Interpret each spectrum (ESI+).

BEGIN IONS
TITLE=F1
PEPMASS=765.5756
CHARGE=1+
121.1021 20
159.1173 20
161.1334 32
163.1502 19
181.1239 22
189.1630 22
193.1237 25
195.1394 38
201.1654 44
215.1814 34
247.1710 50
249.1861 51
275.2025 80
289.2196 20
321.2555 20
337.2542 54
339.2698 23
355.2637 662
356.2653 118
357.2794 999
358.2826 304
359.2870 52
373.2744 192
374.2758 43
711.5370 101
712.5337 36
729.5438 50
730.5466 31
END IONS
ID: Composition C48H77O7+; not identified further. Retention 8.2 min.
Structure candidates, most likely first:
CC(CCC(=O)O)C1CCC2C3C(O)CC4CC(OC(=O)CCC(C)C5CCC6C7C(O)CC8CC(O)CCC8(C)C7CC(O)C56C)CCC4(C)C3CCC12C as [M+H-H2O]+: 14%
CC(CCC(=O)OC1CCC2(C)C(C1)CC(O)C1C2CCC2(C)C(C(C)CCC(=O)O)CCC12)C1CCC2C3C(O)CC4CC(=O)CCC4(C)C3CCC12C as [M+H]+ (in silico): 8%
CC(CCC(=O)OC1CCC2(C)C(C1)CC(O)C1C2CC(O)C2(C)C(C(C)CCC(=O)O)CCC12)C1CCC2C3C(O)CC4CC(O)CCC4(C)C3CCC12C as [M+H-H2O]+: 6%
other: 72%
Peak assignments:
m/z 249.1861 C16H25O2+
m/z 355.2637 C24H35O2+
m/z 357.2794 C24H37O2+
m/z 373.2744 C24H37O3+
m/z 711.5370 C48H71O4+ (loss of 3 H2O)
m/z 729.5438 C48H73O5+ (loss of 2 H2O)

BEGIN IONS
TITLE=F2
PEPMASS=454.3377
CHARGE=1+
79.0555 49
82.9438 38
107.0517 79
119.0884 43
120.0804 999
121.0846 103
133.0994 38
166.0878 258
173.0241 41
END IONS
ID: Composition C29H44NO3+; not identified further. Class: Carboxylic acids and derivatives. Retention 8.2 min.
Peak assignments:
m/z 79.0555 C6H7+
m/z 120.0804 C8H10N+

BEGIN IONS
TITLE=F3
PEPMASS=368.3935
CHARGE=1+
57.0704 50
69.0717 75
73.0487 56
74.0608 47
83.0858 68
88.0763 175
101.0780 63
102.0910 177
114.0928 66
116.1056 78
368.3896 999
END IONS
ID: Ion C24H50NO+, likely [M+H]+ of C24H49NO; structure open. Retention 10.4 min.
Structure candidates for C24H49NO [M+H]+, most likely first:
tetracosanamide, CCCCCCCCCCCCCCCCCCCCCCCC(N)=O: 48%
N-dodecyldodecanamide, CCCCCCCCCCCCNC(=O)CCCCCCCCCCC: 5%
N-octylhexadecanamide, CCCCCCCCCCCCCCCC(=O)NCCCCCCCC: 4%
other: 43%
Peak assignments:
m/z 57.0704 C4H9+
m/z 74.0608 C3H8NO+
m/z 83.0858 C6H11+
m/z 88.0763 C4H10NO+
m/z 102.0910 C5H12NO+
m/z 116.1056 C6H14NO+
m/z 368.3896 C24H50NO+ precursor

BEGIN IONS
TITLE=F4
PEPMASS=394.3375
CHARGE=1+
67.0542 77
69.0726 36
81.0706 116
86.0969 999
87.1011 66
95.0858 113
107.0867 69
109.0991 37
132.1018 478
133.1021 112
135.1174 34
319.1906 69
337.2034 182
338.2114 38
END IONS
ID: [M+H]+ of FA 18:2 amide of leucine, C24H43NO3. Retention 8.0 min.
Peak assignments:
m/z 67.0542 C5H7+
m/z 81.0706 C6H9+
m/z 86.0969 C5H12N+
m/z 95.0858 C7H11+
m/z 107.0867 C8H11+
m/z 132.1018 C6H14NO2+
m/z 133.1021 C10H13+

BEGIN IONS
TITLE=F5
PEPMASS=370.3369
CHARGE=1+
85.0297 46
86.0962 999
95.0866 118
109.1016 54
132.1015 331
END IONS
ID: Ion C22H44NO3+, likely [M+H]+ of C22H43NO3; structure open. Retention 8.3 min.
Structure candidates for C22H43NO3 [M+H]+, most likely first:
Leu-C16:0, CCCCCCCCCCCCCCCC(=O)NC(CC(C)C)C(=O)O: 30%
N-Palmitoyl isoleucine, CCCCCCCCCCCCCCCC(=O)NC(C(=O)O)C(C)CC: 9%
other: 61%
Peak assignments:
m/z 85.0297 C4H5O2+
m/z 86.0962 C5H12N+
m/z 95.0866 C7H11+
m/z 109.1016 C8H13+
m/z 132.1015 C6H14NO2+

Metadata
Organism or sample type: Homo sapiens
Instrument: maXis
Preparation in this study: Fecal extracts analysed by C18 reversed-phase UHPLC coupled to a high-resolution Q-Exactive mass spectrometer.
Clinical group: Crohn's disease
Material: feces
Title: IBD Severity Part 2 Human Samples
